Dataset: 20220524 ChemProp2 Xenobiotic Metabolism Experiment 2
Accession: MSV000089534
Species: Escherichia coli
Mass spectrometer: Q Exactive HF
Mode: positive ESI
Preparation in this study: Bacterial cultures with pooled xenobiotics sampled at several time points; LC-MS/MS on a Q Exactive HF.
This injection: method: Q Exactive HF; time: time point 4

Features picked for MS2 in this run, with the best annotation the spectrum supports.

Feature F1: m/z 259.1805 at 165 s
data = [(69.034, 12, "C4H5O+"), (72.013, 3), (72.081, 3), (86.061, 3), (86.097, 11, "C5H12N+"), (93.070, 8, "C7H9+"), (121.065, 100, "C8H9O+"), (139.123, 66, "C8H15N2+"), (146.060, 7, "C9H8NO+"), (146.117, 3), (149.050, 3), (214.056, 4), (215.064, 3), (259.180, 94, "C16H23N2O+ precursor")]
ID: Ion formula C16H23N2O+; adduct and structure open. Estimated probability 0.98.

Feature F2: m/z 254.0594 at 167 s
data = [(68.050, 9, "C4H6N+"), (92.050, 19, "C6H6N+"), (93.058, 19, "C6H7N+•"), (94.066, 3), (99.056, 21, "C4H7N2O+"), (108.045, 55, "C6H6NO+"), (110.060, 5, "C6H8NO+"), (146.072, 4, "C8H8N3+"), (147.079, 14, "C8H9N3+•"), (148.087, 3), (156.011, 100, "C6H6NO2S+ loss of C4H6N2O"), (160.087, 14, "C9H10N3+ loss of CH2O3S"), (188.082, 12, "C10H10N3O+ loss of H2O2S"), (254.059, 23, "C10H12N3O3S+ precursor")]
ID: C10H12N3O3S+; most likely C10H11N3O3S as [M+H]+. No structure assigned. Estimated probability 1.00.

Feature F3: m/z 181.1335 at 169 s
data = [(70.066, 1), (111.092, 2), (116.966, 1), (125.071, 4, "C6H9N2O+ loss of C4H8"), (138.079, 18, "C7H10N2O+•"), (139.086, 46, "C7H11N2O+ loss of C3H6"), (139.982, 1), (153.138, 3, "C9H17N2+ loss of CO"), (181.133, 100, "C10H17N2O+ precursor")]
ID: Ion formula C10H17N2O+; adduct and structure open. Estimated probability 1.00.

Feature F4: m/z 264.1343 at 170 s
data = [(106.065, 18, "C7H8N+"), (135.091, 6, "C8H11N2+"), (148.112, 8, "C10H14N+"), (159.056, 12, "C9H7N2O+"), (163.050, 30, "C8H7N2O2+"), (165.067, 9, "C8H9N2O2+ loss of C5H9NO"), (176.107, 5, "C11H14NO+ loss of C2H4N2O2"), (177.066, 100, "C9H9N2O2+ loss of C4H9NO"), (219.113, 57, "C12H15N2O2+ loss of CH3NO"), (220.119, 7), (221.128, 10, "C12H17N2O2+ loss of HNCO"), (222.086, 6), (264.137, 41, "C13H18N3O3+ precursor")]
ID: Best ion formula, uncertain: C13H18N3O3+. Estimated probability 0.76.

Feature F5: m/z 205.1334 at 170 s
data = [(81.070, 12, "C6H9+"), (91.055, 15, "C7H7+"), (94.065, 8, "C6H8N+"), (103.992, 4), (108.081, 100, "C7H10N+ loss of C5H7NO"), (120.081, 7, "C8H10N+ loss of C4H7NO"), (126.092, 13, "C7H12NO+ loss of C5H5N"), (141.885, 4), (149.072, 4, "C8H9N2O+ loss of C4H8"), (163.086, 6, "C9H11N2O+ loss of C3H6"), (177.139, 22, "C11H17N2+ loss of CO"), (180.013, 6), (187.085, 4), (205.133, 80, "C12H17N2O+ precursor")]
ID: Ion formula C12H17N2O+; adduct and structure open. Estimated probability 0.99.

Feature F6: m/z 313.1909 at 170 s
data = [(77.096, 5), (88.886, 5), (105.070, 39, "C8H9+"), (117.875, 5), (121.065, 33, "C8H9O+"), (130.074, 5), (148.112, 100, "C10H14N+"), (164.107, 21, "C10H14NO+"), (220.268, 5), (313.190, 8, "C19H25N2O2+ precursor")]
ID: Ion formula C19H25N2O2+; adduct and structure open. Estimated probability 0.99.

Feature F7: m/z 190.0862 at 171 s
data = [(51.974, 4), (118.065, 17, "C8H8N+ loss of C3H4O2"), (138.986, 6), (144.081, 100, "C10H10N+ loss of CH2O2"), (147.080, 7, "C10H11O+ loss of HNCO"), (166.981, 8), (167.055, 13), (167.994, 4), (169.034, 6), (172.076, 45, "C11H10NO+ loss of H2O")]
ID: C11H12NO2+; most likely C11H11NO2 as [M+H]+. No structure assigned. Estimated probability 0.97.
Ranked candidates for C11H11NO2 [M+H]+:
  2-hydroxy-1-(1H-indol-3-yl)propan-1-one, CC(O)C(=O)c1c[nH]c2ccccc12: 0.51
  none of these: 0.49

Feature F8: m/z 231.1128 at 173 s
data = [(84.045, 17, "C4H6NO+"), (91.055, 41, "C7H7+"), (102.055, 3, "C4H8NO2+"), (120.081, 4, "C8H10N+"), (130.065, 8, "C9H8N+"), (131.050, 7, "C9H7O+"), (146.060, 3, "C9H8NO+ loss of C4H7NO"), (147.092, 4, "C9H11N2+ loss of C4H4O2"), (158.097, 3, "C11H12N+ loss of C2H3NO2"), (175.087, 28, "C10H11N2O+ loss of C3H4O"), (186.091, 16, "C12H12NO+ loss of CH3NO"), (203.118, 26, "C12H15N2O+ loss of CO"), (224.830, 3), (231.113, 100, "C13H15N2O2+ precursor")]
ID: Ion formula C13H15N2O2+; adduct and structure open. Estimated probability 0.99.

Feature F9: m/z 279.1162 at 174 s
data = [(84.045, 6, "C4H6NO+"), (91.055, 16, "C7H7+"), (120.081, 5, "C8H10N+"), (130.065, 6, "C9H8N+"), (131.049, 2), (147.092, 2), (158.096, 2), (175.087, 17, "C10H11N2O+"), (186.091, 9, "C12H12NO+ loss of C2H7NOS"), (203.118, 18, "C12H15N2O+ loss of C2H4OS"), (231.113, 100, "C13H15N2O2+ loss of CH4S")]
ID: C14H19N2O2S+; most likely C14H18N2O2S as [M+H]+. No structure assigned. Estimated probability 1.00.
Ranked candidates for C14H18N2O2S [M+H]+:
  3-benzyl-6-(2-methylsulfanylethyl)piperazine-2,5-dione, CSCCC1NC(=O)C(Cc2ccccc2)NC1=O (in silico): 0.21
  none of these: 0.79

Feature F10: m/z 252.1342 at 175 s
data = [(105.070, 5, "C8H9+"), (106.073, 3), (141.065, 3, "C6H9N2O2+"), (142.074, 3), (165.066, 3, "C8H9N2O2+ loss of C4H9NO"), (195.112, 5, "C10H15N2O2+ loss of C2H3NO"), (207.113, 5, "C11H15N2O2+ loss of CH3NO"), (209.079, 25, "C9H11N3O3+•"), (209.128, 8, "C11H17N2O2+ loss of HNCO"), (220.871, 5), (223.107, 20, "C11H15N2O3+ loss of CH3N"), (224.139, 5, "C11H18N3O2+ loss of CO"), (235.107, 10, "C12H15N2O3+ loss of NH3"), (252.134, 100, "C12H18N3O3+ precursor")]
ID: C12H18N3O3+; most likely C12H17N3O3 as [M+H]+. No structure assigned. Estimated probability 0.87.

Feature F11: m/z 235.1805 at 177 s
data = [(57.071, 8, "C4H9+"), (69.070, 6, "C5H9+"), (86.097, 100, "C5H12N+"), (98.892, 2), (105.070, 23, "C8H9+"), (122.096, 28, "C8H12N+"), (179.070, 3), (179.107, 8), (224.828, 6)]
ID: C14H23N2O+; most likely C14H22N2O as [M+H]+. No structure assigned. Estimated probability 0.99.

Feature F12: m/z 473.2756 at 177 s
data = [(70.066, 100, "C4H8N+"), (120.081, 5, "C8H10N+"), (217.134, 17, "C13H17N2O+"), (224.835, 4), (229.155, 50, "C11H21N2O3+"), (245.127, 2)]
ID: Ion formula C25H37N4O5+; adduct and structure open. Class: Polypeptides. Estimated probability 0.94.

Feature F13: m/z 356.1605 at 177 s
data = [(74.097, 9, "C4H12N+"), (107.049, 20, "C7H7O+"), (121.040, 10, "C6H5N2O+"), (199.086, 93, "C12H11N2O+"), (204.112, 21, "C11H14N3O+"), (224.154, 8), (232.108, 47, "C12H14N3O2+"), (250.119, 16, "C12H16N3O3+"), (282.159, 22, "C17H20N3O+ loss of C2H2O3"), (310.156, 28, "C18H20N3O2+ loss of CH2O2"), (323.145, 8), (338.149, 100, "C19H20N3O3+ loss of H2O"), (346.092, 13), (356.157, 19, "C19H22N3O4+ precursor")]
ID: C19H22N3O4+; most likely C19H21N3O4 as [M+H]+. No structure assigned. Estimated probability 0.80.

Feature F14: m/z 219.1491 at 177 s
data = [(55.055, 3), (72.081, 22, "C4H10N+"), (105.070, 3), (117.070, 7, "C9H9+"), (120.081, 46, "C8H10N+ loss of C5H9NO"), (129.070, 4), (157.101, 4, "C12H13+ loss of CH6N2O"), (174.128, 100, "C12H16N+ loss of CH3NO"), (219.149, 11, "C13H19N2O+ precursor")]
ID: Ion formula C13H19N2O+; adduct and structure open. Class: Carboxylic acids and derivatives. Estimated probability 1.00.

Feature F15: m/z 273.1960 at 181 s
data = [(93.070, 4, "C7H9+"), (117.057, 2), (121.065, 65, "C8H9O+"), (153.138, 62, "C9H17N2+"), (156.011, 2), (185.107, 4, "C12H13N2+ loss of C5H12O"), (213.102, 3), (222.079, 3), (240.058, 2), (255.059, 11), (255.112, 3), (273.196, 100, "C17H25N2O+ precursor")]
ID: Ion formula C17H25N2O+; adduct and structure open. Estimated probability 0.99.

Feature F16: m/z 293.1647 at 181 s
data = [(70.040, 8), (91.054, 4), (93.070, 7, "C7H9+"), (103.055, 3), (121.065, 100, "C8H9O+"), (142.156, 2), (148.922, 2), (149.023, 3), (173.107, 98, "C11H13N2+"), (221.263, 7), (244.220, 2), (293.164, 82, "C19H21N2O+ precursor")]
ID: Ion formula C19H21N2O+; adduct and structure open. Estimated probability 1.00.

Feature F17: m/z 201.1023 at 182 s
data = [(65.934, 3), (65.968, 3), (66.044, 3), (83.061, 6, "C4H7N2+"), (86.097, 5), (95.061, 42, "C5H7N2+"), (123.055, 100, "C6H7N2O+ loss of C6H6"), (155.974, 5), (201.102, 80, "C12H13N2O+ precursor")]
ID: C12H13N2O+; most likely C12H12N2O as [M+H]+. No structure assigned. Estimated probability 0.96.
Ranked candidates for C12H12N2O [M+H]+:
  3-benzyl-5-methyl-1H-pyrazin-2-one, Cc1c[nH]c(=O)c(Cc2ccccc2)n1: 0.19
  Cc1cnc(Cc2ccccc2)c(=O)[nH]1 (in silico): 0.04
  none of these: 0.77

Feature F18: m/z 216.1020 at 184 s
data = [(81.034, 3), (105.034, 99, "C7H5O+"), (110.060, 43, "C6H8NO+"), (128.070, 3), (138.055, 41, "C7H8NO2+ loss of C6H6"), (141.070, 3), (143.085, 5, "C11H11+ loss of C2H3NO2"), (169.065, 4), (170.096, 5, "C12H12N+ loss of CH2O2"), (187.075, 6, "C12H11O2+ loss of CH3N"), (188.126, 3), (198.091, 24, "C13H12NO+ loss of H2O"), (199.075, 6, "C13H11O2+ loss of NH3"), (216.102, 100, "C13H14NO2+ precursor")]
ID: C13H14NO2+; most likely C13H13NO2 as [M+H]+. No structure assigned. Estimated probability 0.96.
Ranked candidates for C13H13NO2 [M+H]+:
  5-phenacyl-2,3-dihydro-1H-pyridin-6-one, O=C1NCCC=C1CC(=O)c1ccccc1: 0.50
  3-benzoyl-1-ethenylpyrrolidin-2-one, C=CN1CCC(C(=O)c2ccccc2)C1=O: 0.06
  none of these: 0.44

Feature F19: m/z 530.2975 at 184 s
data = [(70.066, 100, "C4H8N+"), (84.886, 3), (120.081, 12, "C8H10N+"), (127.087, 38, "C6H11N2O+"), (155.081, 40, "C7H11N2O2+"), (202.801, 3), (217.134, 4), (221.139, 15), (226.805, 3), (229.154, 69, "C11H21N2O3+"), (284.138, 4), (501.017, 3)]
ID: C27H40N5O6+; most likely C27H39N5O6 as [M+H]+. No structure assigned. Estimated probability 0.96.
Ranked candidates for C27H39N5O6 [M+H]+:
  CCC(C)C(NC(=O)C1CCCN1C(=O)C(Cc1ccccc1)NC(=O)C1CCCN1C(=O)CN)C(=O)O: 0.49
  CC(C)CC(NC(=O)C1CCCN1C(=O)C(Cc1ccccc1)NC(=O)C1CCCN1C(=O)CN)C(=O)O: 0.21
  none of these: 0.30

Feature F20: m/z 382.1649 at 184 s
data = [(57.034, 9, "C3H5O+"), (73.029, 7, "C3H5O2+"), (85.029, 5, "C4H5O2+"), (93.070, 5, "C7H9+"), (103.039, 30, "C4H7O3+"), (121.065, 100, "C8H9O+"), (172.075, 7, "C11H10NO+"), (202.086, 7, "C12H12NO2+"), (222.011, 8), (262.107, 16, "C14H16NO4+"), (280.133, 10, "C18H18NO2+"), (292.134, 6, "C19H18NO2+ loss of C3H6O3"), (322.143, 13), (382.166, 44, "C22H24NO5+ precursor")]
ID: Ion formula C22H24NO5+; adduct and structure open. Estimated probability 0.99.

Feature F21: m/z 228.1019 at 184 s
data = [(80.050, 6, "C5H6N+"), (86.097, 5), (87.100, 3), (94.065, 3, "C6H8N+"), (105.070, 3, "C8H9+"), (107.049, 10, "C7H7O+"), (108.045, 3, "C6H6NO+"), (121.065, 25, "C8H9O+"), (133.065, 10, "C9H9O+ loss of C5H5NO"), (185.083, 2), (200.107, 31, "C13H14NO+ loss of CO"), (224.821, 3), (224.843, 2), (228.102, 100, "C14H14NO2+ precursor")]
ID: Ion formula C14H14NO2+; adduct and structure open. Estimated probability 0.99.

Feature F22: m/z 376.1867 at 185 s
data = [(70.066, 100, "C4H8N+"), (115.087, 24, "C5H11N2O+"), (136.076, 13, "C8H10NO+"), (234.112, 5, "C13H16NO3+")]
ID: C19H26N3O5+; most likely C19H25N3O5 as [M+H]+. No structure assigned. Estimated probability 0.97.
Ranked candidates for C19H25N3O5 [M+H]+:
  CC(C)C(=O)C(=O)NC(Cc1ccc(O)cc1)C(=O)N1CCCC1C(N)=O (in silico): 0.14
  none of these: 0.86

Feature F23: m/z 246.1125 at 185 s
data = [(70.066, 5, "C4H8N+"), (80.050, 7, "C5H6N+"), (93.070, 5, "C7H9+"), (94.065, 3), (105.070, 3), (107.049, 7, "C7H7O+"), (108.045, 3), (120.081, 5, "C8H10N+"), (121.065, 100, "C8H9O+"), (133.065, 8, "C9H9O+"), (188.107, 7, "C12H14NO+ loss of C2H2O2"), (198.091, 2), (200.107, 40, "C13H14NO+ loss of CH2O2"), (228.102, 52, "C14H14NO2+ loss of H2O")]
ID: Ion formula C14H16NO3+; adduct and structure open. Estimated probability 1.00.

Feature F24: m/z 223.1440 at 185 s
data = [(82.066, 26, "C5H8N+"), (123.081, 5, "C8H11O+"), (128.071, 5, "C6H10NO2+ loss of C6H9N"), (138.128, 6, "C9H16N+ loss of C3H3NO2"), (139.087, 3), (141.127, 3), (167.154, 29, "C10H19N2+ loss of C2O2"), (177.140, 2), (195.149, 100, "C11H19N2O+ loss of CO"), (223.145, 23, "C12H19N2O2+ precursor")]
ID: Ion formula C12H19N2O2+; adduct and structure open. Estimated probability 1.00.

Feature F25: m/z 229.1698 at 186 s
data = [(70.066, 5, "C4H8N+"), (82.065, 3, "C5H8N+"), (86.097, 8, "C5H12N+"), (87.100, 5), (105.070, 58, "C8H9+"), (122.068, 3), (125.071, 8), (153.102, 3), (181.097, 54), (201.111, 3), (211.086, 3), (212.143, 3, "C15H18N+ loss of NH3"), (224.826, 4), (229.170, 100, "C15H21N2+ precursor")]
ID: Ion formula C15H21N2+; adduct and structure open. Estimated probability 0.94.

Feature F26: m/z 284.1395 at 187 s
data = [(121.063, 3), (130.065, 13, "C9H8N+"), (135.092, 4), (136.099, 68, "C8H12N2+•"), (137.107, 60, "C8H13N2+"), (147.044, 5, "C9H7O2+"), (224.834, 7), (238.134, 12, "C15H16N3+ loss of CH2O2"), (238.159, 3), (248.118, 8, "C16H14N3+ loss of 2 H2O"), (249.126, 15, "C16H15N3+•"), (266.129, 100, "C16H16N3O+ loss of H2O"), (269.974, 4), (284.140, 7, "C16H18N3O2+ precursor")]
ID: C16H18N3O2+; most likely C16H17N3O2 as [M+H]+. No structure assigned. Estimated probability 0.76.
Ranked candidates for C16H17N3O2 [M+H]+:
  Cc1nc(C)c(CC2(O)C(=O)Nc3ccccc32)nc1C (in silico): 0.19
  none of these: 0.81

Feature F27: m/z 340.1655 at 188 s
data = [(70.066, 16, "C4H8N+"), (107.049, 4, "C7H7O+"), (137.071, 5, "C7H9N2O+"), (138.079, 6), (147.044, 3, "C9H7O2+"), (149.107, 15, "C9H13N2+"), (177.102, 73, "C10H13N2O+"), (178.110, 4), (233.116, 15, "C12H15N3O2+•"), (234.124, 6, "C12H16N3O2+"), (243.113, 14, "C14H15N2O2+ loss of C5H7NO"), (244.121, 3), (312.171, 4, "C18H22N3O2+ loss of CO"), (340.165, 100, "C19H22N3O3+ precursor")]
ID: Ion formula C19H22N3O3+; adduct and structure open. Estimated probability 0.96.

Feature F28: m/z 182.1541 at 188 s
data = [(57.071, 6, "C4H9+"), (69.070, 34, "C5H9+"), (71.086, 9, "C5H11+"), (84.081, 17, "C5H10N+ loss of C6H10O"), (86.097, 7, "C5H12N+ loss of C6H8O"), (97.065, 7, "C6H9O+ loss of C5H11N"), (98.097, 100, "C6H12N+ loss of C5H8O"), (113.964, 10), (116.966, 23), (126.091, 7, "C7H12NO+ loss of C4H8"), (131.974, 7), (139.982, 31), (154.158, 8, "C10H20N+ loss of CO"), (182.154, 43, "C11H20NO+ precursor")]
ID: Ion formula C11H20NO+; adduct and structure open. Possibly formed in the source. Estimated probability 0.98.

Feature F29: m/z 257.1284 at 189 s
data = [(84.081, 100, "C5H10N+"), (146.060, 32, "C9H8NO+"), (225.091, 3), (257.129, 67, "C15H17N2O2+ precursor")]
ID: Ion formula C15H17N2O2+; adduct and structure open. Estimated probability 0.98.

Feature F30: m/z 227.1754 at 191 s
data = [(71.086, 2), (72.045, 6, "C3H6NO+"), (86.097, 100, "C5H12N+"), (98.097, 4, "C6H12N+"), (114.092, 16, "C6H12NO+"), (154.159, 15, "C10H20N+ loss of C2H3NO2"), (182.154, 23, "C11H20NO+ loss of CH3NO"), (199.180, 9, "C11H23N2O+ loss of CO"), (227.175, 27, "C12H23N2O2+ precursor")]
ID: Ion formula C12H23N2O2+; adduct and structure open. Class: Carboxylic acids and derivatives. Estimated probability 1.00.

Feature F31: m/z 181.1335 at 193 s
data = [(70.066, 1), (97.065, 1), (97.076, 9, "C5H9N2+ loss of C5H8O"), (116.966, 1), (125.071, 4, "C6H9N2O+ loss of C4H8"), (139.087, 1), (139.982, 2), (151.087, 2, "C8H11N2O+ loss of C2H6"), (152.094, 36, "C8H12N2O+•"), (153.102, 1, "C8H13N2O+ loss of C2H4"), (153.138, 8, "C9H17N2+ loss of CO"), (163.123, 3, "C10H15N2+ loss of H2O"), (166.110, 2), (181.133, 100, "C10H17N2O+ precursor")]
ID: Ion formula C10H17N2O+; adduct and structure open. Estimated probability 1.00.

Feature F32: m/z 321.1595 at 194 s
data = [(55.899, 4), (105.070, 16, "C8H9+"), (121.065, 100, "C8H9O+"), (122.959, 5), (201.102, 60, "C12H13N2O+"), (224.825, 9), (244.752, 5), (321.161, 40, "C20H21N2O2+ precursor")]
ID: Ion formula C20H21N2O2+; adduct and structure open. Estimated probability 1.00.

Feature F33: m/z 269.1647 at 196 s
data = [(74.097, 6, "C4H12N+"), (105.070, 28, "C8H9+"), (120.081, 100, "C8H10N+"), (122.096, 26, "C8H12N+"), (221.980, 6), (269.165, 6, "C17H21N2O+ precursor")]
ID: C17H21N2O+; most likely C17H20N2O as [M+H]+. No structure assigned. Estimated probability 0.99.
Ranked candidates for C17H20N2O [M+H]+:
  2-amino-3-phenyl-N-(2-phenylethyl)propanamide, NC(Cc1ccccc1)C(=O)NCCc1ccccc1 (in silico): 0.14
  none of these: 0.86
